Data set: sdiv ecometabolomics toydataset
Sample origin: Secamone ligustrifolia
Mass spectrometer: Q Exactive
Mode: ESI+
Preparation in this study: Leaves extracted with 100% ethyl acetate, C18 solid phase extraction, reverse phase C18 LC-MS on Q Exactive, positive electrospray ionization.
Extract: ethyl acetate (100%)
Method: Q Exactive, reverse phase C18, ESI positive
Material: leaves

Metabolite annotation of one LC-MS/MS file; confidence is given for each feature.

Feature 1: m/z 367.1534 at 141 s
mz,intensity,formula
91.0548,47,C7H7+
105.0703,100,C8H9+
107.0859,35,C8H11+
119.0858,8,C9H11+
121.0650,9,C8H9O+
133.0648,8,C9H9O+
147.0804,17,C10H11O+
149.0963,10,C10H13O+
157.0649,13,C11H9O+
175.0753,39,C11H11O2+ loss of C11H12O3
189.0909,14,C12H13O2+ loss of C10H10O3
193.0860,47,C11H13O3+ loss of C11H10O2
217.0860,56,C13H13O3+ loss of C9H10O2
235.0964,13,
303.1381,10,C21H19O2+ loss of CH2O2 + H2O
331.1326,30,
349.1439,41,C22H21O4+ loss of H2O
367.1540,61,precursor
-> The ion is C22H23O5+. Confidence 0.99.

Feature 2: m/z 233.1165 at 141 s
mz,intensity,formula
71.0499,9,
91.0548,11,C7H7+ loss of C7H10O3
113.0601,16,C6H9O2+ loss of C8H8O
119.0494,65,C8H7O+ loss of C6H10O2
143.0856,5,C11H11+ loss of C3H6O3
147.0441,100,C9H7O2+ loss of C5H10O
173.0598,4,
233.1170,18,precursor
-> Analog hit: 4-hydroxy-6-(4-hydroxyphenyl)hexa-3,5-dien-2-one | CC(=O)C=C(O)C=Cc1ccc(O)cc1 | [M+H]+ | delta +28.0313 | +C2H4. Likely C14H16O3, observed as [M+H]+. The formula is firmer than the structure.

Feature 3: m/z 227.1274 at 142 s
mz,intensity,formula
67.0551,12,C5H7+ loss of C7H12O4
69.0708,9,C5H9+ loss of C7H10O4
79.0549,18,C6H7+ loss of C6H12O4
81.0706,21,C6H9+ loss of C6H10O4
83.0863,14,C6H11+ loss of C6H8O4
93.0705,34,C7H9+ loss of C5H10O4
95.0860,45,C7H11+ loss of C5H8O4
107.0494,11,C7H7O+ loss of C5H12O3
107.0859,25,C8H11+ loss of C4H8O4
119.0859,10,C9H11+ loss of C3H8O4
121.1014,20,C9H13+ loss of C3H6O4
135.1168,69,C10H15+ loss of C2H4O4
145.1011,41,C11H13+ loss of CH6O4
153.0908,19,C9H13O2+ loss of C3H6O2
163.1116,100,C11H15O+ loss of CH2O2 + H2O
181.1224,18,C11H17O2+ loss of CH2O2
195.1013,19,
227.1275,93,precursor
-> Ion C12H19O4+, likely [M+H]+ of C12H18O4; structure open. Confidence 0.91.

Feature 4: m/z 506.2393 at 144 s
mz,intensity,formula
71.0497,8,C4H7O+
91.0548,31,C7H7+
97.0652,8,C6H9O+
105.0704,97,C8H9+
133.0652,8,C9H9O+
139.1117,42,C9H15O+
163.0753,21,C10H11O2+
197.1173,10,C11H17O3+
337.1444,20,
377.1740,20,
383.1485,9,
395.1859,9,C24H27O5+ loss of C2H9NO4
403.1544,9,C25H23O5+ loss of CH13NO4
409.2016,15,C25H29O5+ loss of CH7NO4
427.2128,8,C25H31O6+ loss of CH5NO3
435.1794,9,
453.1908,67,C26H29O7+ loss of 2 H2O + NH3
471.2019,100,C26H31O8+ loss of H2O + NH3
-> Ion C26H36NO9+, likely [M+NH4]+ of C26H32O9; structure open. Confidence 0.99.

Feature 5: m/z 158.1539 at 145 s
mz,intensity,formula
58.0661,2,C3H8N+ loss of C6H12O
71.0499,4,C4H7O+ loss of C5H13N
71.0863,4,C5H11+ loss of C4H9NO
79.0220,4,
80.0252,2,
88.0763,39,C4H10NO+ loss of C5H10
88.1127,2,C5H14N+ loss of C4H6O
97.0081,2,
106.9925,2,
125.0027,5,
158.1539,100,precursor
-> Ion C9H20NO+, likely [M+H]+ of C9H19NO; structure open. Confidence 0.94.

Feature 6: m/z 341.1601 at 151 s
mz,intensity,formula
109.0655,26,C7H9O+
119.0860,27,C9H11+
147.0807,50,C10H11O+ loss of C7H14O6
173.1330,15,C13H17+ loss of C4H8O7
175.1124,21,C12H15O+ loss of C5H10O6
177.0549,27,C10H9O3+ loss of C7H16O4
189.1276,100,C13H17O+ loss of C4H8O6
190.1354,27,C13H18O+•
191.1436,27,C13H19O+ loss of C4H6O6
209.0806,17,
217.1227,27,C14H17O2+ loss of C3H8O5
219.1384,38,C14H19O2+ loss of C3H6O5
245.1173,13,C15H17O3+ loss of C2H8O4
247.1329,16,C15H19O3+ loss of C2H6O4
263.1282,25,C15H19O4+ loss of C2H6O3
277.1433,22,
279.1596,23,C16H23O4+ loss of CH2O3
323.1499,50,C17H23O6+ loss of H2O
-> Ion C17H25O7+, likely [M+H]+ of C17H24O7; structure open. Confidence 0.91.

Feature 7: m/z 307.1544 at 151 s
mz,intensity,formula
69.0708,26,C5H9+
109.0652,6,C7H9O+ loss of C10H14O4
137.0601,10,C8H9O2+ loss of C9H14O3
139.0754,8,C8H11O2+ loss of C9H12O3
147.0441,9,C9H7O2+ loss of C8H16O3
155.0706,5,C8H11O3+ loss of C9H12O2
163.0753,7,C10H11O2+ loss of C7H12O3
165.0547,100,C9H9O3+ loss of C8H14O2
191.0702,7,C11H11O3+ loss of C6H12O2
201.0551,5,
207.0654,37,C11H11O4+ loss of C6H12O
219.0653,62,C12H11O4+ loss of C5H12O
229.1221,5,
233.0812,14,C13H13O4+ loss of C4H10O
239.0906,12,
275.1277,50,
289.1434,11,C17H21O4+ loss of H2O
307.1536,19,precursor
-> The ion is C17H23O5+. Confidence 0.99.

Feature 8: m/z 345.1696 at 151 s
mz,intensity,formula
91.0548,52,C7H7+
95.0861,8,C7H11+
105.0703,56,C8H9+
115.0544,5,C9H7+
123.0443,44,C7H7O2+
133.0647,5,C9H9O+
177.0912,9,C11H13O2+ loss of C9H12O3
195.1014,10,C11H15O3+ loss of C9H10O2
201.0910,10,C13H13O2+ loss of C7H12O3
205.0853,5,
213.1120,7,
237.0907,25,
255.1010,11,
281.1543,7,C19H21O2+ loss of CH2O2 + H2O
291.1376,11,
309.1484,23,
327.1593,26,C20H23O4+ loss of H2O
345.1694,100,precursor
-> The ion is C20H25O5+. Confidence 1.00.

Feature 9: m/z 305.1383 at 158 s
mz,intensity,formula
67.0550,10,C5H7+
71.0499,18,C4H7O+
83.0498,4,C5H7O+
85.0653,7,C5H9O+
91.0549,41,C7H7+
95.0497,15,C6H7O+
105.0703,100,C8H9+
113.0600,55,C6H9O2+ loss of C11H12O3
114.0633,11,
129.0701,9,C10H9+ loss of C7H12O5
131.0493,10,C9H7O+ loss of C8H14O4
133.0649,24,C9H9O+ loss of C8H12O4
175.0756,27,C11H11O2+ loss of C6H10O3
217.0864,8,C13H13O3+ loss of C4H8O2
305.1381,15,precursor
-> Ion C17H21O5+, likely [M+H]+ of C17H20O5; structure open. Confidence 0.86.

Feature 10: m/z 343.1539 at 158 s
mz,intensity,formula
71.0499,7,C4H7O+
91.0548,100,C7H7+
105.0703,56,C8H9+
123.0442,18,C7H7O2+
133.0647,8,C9H9O+
153.0182,11,C7H5O4+ loss of C13H18O
175.0756,8,C11H11O2+ loss of C9H12O3
179.0705,11,C10H11O3+ loss of C10H12O2
237.0915,12,C16H13O2+ loss of C4H10O3
239.0703,22,C15H11O3+ loss of C5H12O2
253.0858,24,
255.1015,12,
257.0807,15,
265.1222,15,
283.0963,8,
283.1327,13,
325.1432,13,
343.1539,68,precursor
-> The ion is C20H23O5+. Confidence 0.99.

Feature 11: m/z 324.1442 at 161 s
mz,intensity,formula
91.0548,7,C7H7+
105.0703,100,C8H9+
133.0650,28,C9H9O+ loss of C7H13NO5
157.0494,13,C7H9O4+ loss of C9H13NO2
175.0754,11,C11H11O2+ loss of C5H11NO4
261.1122,5,C15H17O4+ loss of CH5NO2
289.1070,48,C16H17O5+ loss of H2O + NH3
307.1189,6,C16H19O6+ loss of NH3
324.1443,9,precursor
-> Ion formula probably C16H22NO6+. Confidence 0.84.

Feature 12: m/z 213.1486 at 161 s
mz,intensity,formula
69.0708,24,C5H9+ loss of C7H12O3
71.0500,12,C4H7O+ loss of C8H14O2
81.0707,8,C6H9+ loss of C6H12O3
93.0705,20,C7H9+ loss of C5H12O3
95.0861,67,C7H11+ loss of C5H10O3
107.0860,20,C8H11+ loss of C4H10O3
109.0653,14,C7H9O+ loss of C5H12O2
109.1017,10,C8H13+ loss of C4H8O3
121.1015,12,C9H13+ loss of C3H8O3
123.0807,22,C8H11O+ loss of C4H10O2
125.0599,13,C7H9O2+ loss of C5H12O
139.0755,34,C8H11O2+ loss of C4H10O
149.1327,30,C11H17+ loss of CH2O2 + H2O
159.1170,9,C12H15+ loss of 3 H2O
167.1431,13,C11H19O+ loss of CH2O2
177.1275,29,C12H17O+ loss of 2 H2O
195.1382,100,C12H19O2+ loss of H2O
213.1486,40,precursor
-> The ion is C12H21O3+. Confidence 1.00.

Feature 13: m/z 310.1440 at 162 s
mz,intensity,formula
173.0836,25,C11H11NO+•
201.0784,5,
238.1227,61,C16H16NO+ loss of C3H4O2
264.1384,67,C18H18NO+ loss of CH2O2
292.1331,54,
310.1438,100,precursor
-> The ion is C19H20NO3+. Confidence 0.98.

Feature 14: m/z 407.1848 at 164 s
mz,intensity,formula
91.0548,17,C7H7+
105.0704,48,C8H9+
131.0493,9,C9H7O+
133.0650,6,C9H9O+
147.1170,7,C11H15+
149.0600,7,C9H9O2+
159.1165,15,C12H15+
187.1118,26,C13H15O+
189.1276,8,C13H17O+
201.0546,5,C12H9O3+
203.1072,7,C13H15O2+
215.1069,68,C14H15O2+ loss of C11H12O3
229.1228,8,C15H17O2+ loss of C10H10O3
231.1380,8,C15H19O2+ loss of C10H8O3
233.1171,29,
257.1174,83,C16H17O3+ loss of C9H10O2
389.1751,37,C25H25O4+ loss of H2O
407.1858,100,precursor
-> The ion is C25H27O5+. Confidence 0.99.

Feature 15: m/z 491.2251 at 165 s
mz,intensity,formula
71.0502,18,C4H7O+
91.0550,52,C7H7+
95.0497,11,C6H7O+
105.0706,100,C8H9+
113.0603,36,C6H9O2+
133.0652,20,C9H9O+
175.0757,10,C11H11O2+
179.0705,9,C10H11O3+
221.0810,10,C12H13O4+
239.0711,17,C15H11O3+
311.1285,23,C19H19O4+ loss of C7H16O5
329.1388,15,C19H21O5+ loss of C7H14O4
346.1371,8,
353.1401,8,
442.1946,17,
456.2113,10,
473.2177,51,C26H33O8+ loss of H2O
491.2291,52,precursor
-> The ion is C26H35O9+. Confidence 0.90.

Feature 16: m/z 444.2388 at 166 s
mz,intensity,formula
91.0550,9,C7H7+
105.0705,27,C8H9+
175.0757,6,C11H11O2+
193.0863,5,C11H13O3+
217.0869,9,C13H13O3+
217.1227,11,C14H17O2+
235.1332,18,C14H19O3+
259.1334,18,C16H19O3+ loss of C9H15NO3
349.1437,9,C22H21O4+ loss of C3H13NO2
367.1548,11,C22H23O5+ loss of C3H11NO
373.1805,4,C25H25O3+ loss of H9NO3
391.1911,29,C25H27O4+ loss of 2 H2O + NH3
409.2016,100,C25H29O5+ loss of H2O + NH3
-> Ion C25H34NO6+, likely [M+NH4]+ of C25H30O6; structure open. Confidence 0.99.

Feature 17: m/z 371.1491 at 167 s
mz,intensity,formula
91.0549,5,C7H7+
105.0705,7,C8H9+
195.0291,97,C9H7O5+ loss of C12H16O
198.0158,5,
213.0397,42,C9H9O6+ loss of C12H14
249.0762,7,C13H13O5+ loss of C8H10O
267.0868,32,C13H15O6+ loss of C8H8
299.0918,100,C17H15O5+ loss of C4H8O
353.1374,6,
371.1487,23,precursor
-> The ion is C21H23O6+. Confidence 1.00.

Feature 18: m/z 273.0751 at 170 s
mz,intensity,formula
85.0291,10,C4H5O2+ loss of C11H8O3
105.0703,5,C8H9+ loss of C7H4O5
113.0237,20,C5H5O3+ loss of C10H8O2
169.0132,100,C7H5O5+ loss of C8H8
199.0754,6,C13H11O2+ loss of C2H2O3
231.0650,11,
273.0757,6,precursor
-> Ion formula probably C15H13O5+. Confidence 0.88.

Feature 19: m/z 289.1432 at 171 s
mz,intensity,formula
91.0547,25,C7H7+ loss of C10H14O4
97.0652,8,C6H9O+ loss of C11H12O3
105.0702,100,C8H9+ loss of C9H12O4
123.0441,5,C7H7O2+ loss of C10H14O2
133.0647,12,C9H9O+ loss of C8H12O3
139.0753,6,C8H11O2+ loss of C9H10O2
175.0753,33,C11H11O2+ loss of C6H10O2
271.1326,62,
289.1428,11,precursor
-> Ion C17H21O4+, likely [M+H]+ of C17H20O4; structure open. Confidence 0.94.

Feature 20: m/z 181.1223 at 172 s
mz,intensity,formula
59.0501,1,C3H7O+ loss of C8H10O
81.0707,3,C6H9+ loss of C5H8O2
84.9603,2,
93.0706,4,C7H9+ loss of C4H8O2
95.0862,6,C7H11+ loss of C4H6O2
107.0861,12,C8H11+ loss of C3H6O2
116.9723,2,
119.0859,1,C9H11+ loss of C2H6O2
121.0652,1,C8H9O+ loss of C3H8O
121.1016,7,C9H13+ loss of C2H4O2
123.0809,2,C8H11O+ loss of C3H6O
125.0600,2,C7H9O2+ loss of C4H8
135.1171,24,C10H15+ loss of CH2O2
139.0754,4,C8H11O2+ loss of C3H6
145.1013,5,C11H13+ loss of 2 H2O
153.1276,1,C10H17O+ loss of CO
163.1120,19,C11H15O+ loss of H2O
181.1225,100,precursor
-> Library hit: Dihydroactinidiolide; C11H16O2; [M+H]+; CC1(C)CCCC2(C)OC(=O)C=C12. Class: Benzofurans.

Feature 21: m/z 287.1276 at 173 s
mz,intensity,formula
83.0499,7,C5H7O+
91.0547,5,C7H7+ loss of C10H12O4
97.0653,5,C6H9O+ loss of C11H10O3
103.0547,13,C8H7+ loss of C9H12O4
113.0599,9,C6H9O2+ loss of C11H10O2
123.0441,5,C7H7O2+ loss of C10H12O2
131.0493,100,C9H7O+ loss of C8H12O3
165.0548,5,C9H9O3+ loss of C8H10O
173.0598,42,C11H9O2+ loss of C6H10O2
183.1168,8,C14H15+ loss of C3H4O4
195.1174,8,C15H15+ loss of C2H4O4
199.0754,7,C13H11O2+ loss of C4H8O2
209.0963,5,C15H13O+ loss of C2H6O3
223.1117,9,C16H15O+ loss of CH2O2 + H2O
241.1227,5,C16H17O2+ loss of CH2O2
251.1063,15,
269.1171,46,
287.1279,35,precursor
-> Ion C17H19O4+, likely [M+H]+ of C17H18O4; structure open. Confidence 0.97.

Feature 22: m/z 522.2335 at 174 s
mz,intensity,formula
71.0502,15,C4H7O+
91.0551,39,C7H7+
105.0705,11,C8H9+
131.0496,10,C9H7O+
269.0453,20,C15H9O5+
287.0552,7,C15H11O6+
291.0664,14,
341.1060,11,
359.1138,16,C19H19O7+ loss of C7H17NO3
401.1239,18,
409.1677,11,C24H25O6+ loss of C2H11NO4
411.1438,7,C23H23O7+ loss of C3H13NO3
427.1779,9,C24H27O7+ loss of C2H9NO3
437.1621,12,C25H25O7+ loss of CH11NO3
455.1693,18,
469.1878,14,C26H29O8+ loss of 2 H2O + NH3
487.1974,100,C26H31O9+ loss of H2O + NH3
522.2344,10,precursor
-> Ion C26H36NO10+, likely [M+NH4]+ of C26H32O10; structure open. Confidence 0.97.

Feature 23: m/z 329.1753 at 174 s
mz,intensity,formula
83.0502,5,C5H7O+
85.0657,5,C5H9O+
91.0550,37,C7H7+
95.0863,8,C7H11+
105.0706,83,C8H9+
107.0862,12,C8H11+
109.1018,9,C8H13+
125.0602,48,C7H9O2+
133.0649,6,C9H9O+ loss of C11H16O3
151.1120,10,C10H15O+ loss of C10H10O3
179.1071,28,C11H15O2+ loss of C9H10O2
197.1176,85,C11H17O3+ loss of C9H8O
203.0705,6,C12H11O3+ loss of C8H14O
239.1073,10,C16H15O2+ loss of C4H10O2
257.1184,5,C16H17O3+ loss of C4H8O
293.1541,14,C20H21O2+ loss of 2 H2O
311.1645,39,C20H23O3+ loss of H2O
329.1752,100,precursor
-> The ion is C20H25O4+. Confidence 1.00.

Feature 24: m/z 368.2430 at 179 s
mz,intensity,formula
81.0704,11,C6H9+
91.0548,44,C7H7+
92.0581,16,
105.0703,100,C8H9+
109.0651,30,C7H9O+
110.0684,12,
111.0808,27,C7H11O+
123.0805,73,C8H11O+
133.0648,14,C9H9O+
139.0754,69,C8H11O2+
155.1068,33,C9H15O2+
175.0751,14,C11H11O2+ loss of C9H23NO3
240.0741,25,
255.1378,45,
273.1482,42,
287.1638,60,
305.1743,55,
350.1470,19,
-> The ion is C20H34NO5+. Confidence 0.96.

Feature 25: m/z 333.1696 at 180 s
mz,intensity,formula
91.0548,9,C7H7+
105.0703,100,C8H9+
133.0649,11,C9H9O+
137.0961,12,C9H13O+ loss of C10H12O4
165.0909,12,C10H13O2+ loss of C9H12O3
183.1016,14,C10H15O3+ loss of C9H10O2
269.1534,18,
315.1591,5,C19H23O4+ loss of H2O
333.1687,8,precursor
-> The ion is C19H25O5+. Confidence 0.98.

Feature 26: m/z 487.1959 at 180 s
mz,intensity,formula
91.0548,34,C7H7+
103.0545,13,C8H7+
105.0342,32,C7H5O+
105.0704,68,C8H9+
131.0495,100,C9H7O+
133.0650,14,C9H9O+
143.0857,20,C11H11+
179.1065,23,C11H15O2+
183.1166,19,C14H15+
197.0966,15,C14H13O+
203.1071,15,C13H15O2+
221.1174,13,C13H17O3+
319.1703,23,C22H23O2+ loss of C4H8O7
423.1805,25,C25H27O6+ loss of CH2O2 + H2O
425.1963,15,C25H29O6+ loss of CH2O3
451.1762,35,C26H27O7+ loss of 2 H2O
469.1866,31,C26H29O8+ loss of H2O
487.1991,49,precursor
-> Ion formula probably C26H31O9+. Confidence 0.81.

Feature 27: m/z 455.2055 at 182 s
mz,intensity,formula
71.0499,20,C4H7O+
91.0548,100,C7H7+
105.0703,92,C8H9+
131.0493,88,C9H7O+
133.0646,17,C9H9O+
169.0494,18,C8H9O4+
203.0703,20,C12H11O3+
269.0801,34,
335.1280,26,C21H19O4+ loss of C5H12O3
341.1379,59,
353.1375,21,
369.1327,25,
377.1748,28,C24H25O4+ loss of C2H6O3
387.1433,43,
395.1849,17,
405.1691,39,
423.1810,26,C25H27O6+ loss of CH4O
455.2087,78,precursor
-> The ion is C26H31O7+. Confidence 1.00.

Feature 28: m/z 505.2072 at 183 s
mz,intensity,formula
71.0501,14,C4H7O+
91.0549,52,C7H7+
105.0704,100,C8H9+
131.0497,7,C9H7O+
133.0653,11,C9H9O+
177.1277,15,C12H17O+
179.0704,8,C10H11O3+
193.1222,7,C12H17O2+
203.1074,6,C13H15O2+
209.1173,22,C12H17O3+
221.1174,26,C13H17O3+
235.1329,12,C14H19O3+
253.1442,10,C14H21O4+
331.1188,9,C18H19O6+ loss of C8H14O4
365.1748,8,C23H25O4+ loss of C3H8O6
441.1919,8,C25H29O7+ loss of CH2O2 + H2O
459.2036,8,C25H31O8+ loss of CH2O2
469.1890,6,C26H29O8+ loss of 2 H2O
-> Ion formula probably C26H33O10+. Confidence 0.84.

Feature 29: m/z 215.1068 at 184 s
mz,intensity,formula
91.0549,26,C7H7+ loss of C7H8O2
105.0341,7,C7H5O+ loss of C7H10O
117.0702,5,C9H9+ loss of C5H6O2
131.0493,8,C9H7O+ loss of C5H8O
141.0700,6,C11H9+ loss of C3H6O2
145.0284,5,C9H5O2+ loss of C5H10
145.0651,5,C10H9O+ loss of C4H6O
153.0699,8,C12H9+ loss of C2H6O2
154.0778,7,C12H10+•
155.0856,65,C12H11+ loss of C2H4O2
159.0442,15,C10H7O2+ loss of C4H8
169.1013,14,C13H13+ loss of CH2O2
173.0602,7,C11H9O2+ loss of C3H6
173.0962,30,C12H13O+ loss of C2H2O
179.0856,6,C14H11+ loss of 2 H2O
187.1119,9,C13H15O+ loss of CO
197.0964,14,C14H13O+ loss of H2O
215.1068,100,precursor
-> The ion is C14H15O2+. Confidence 1.00.
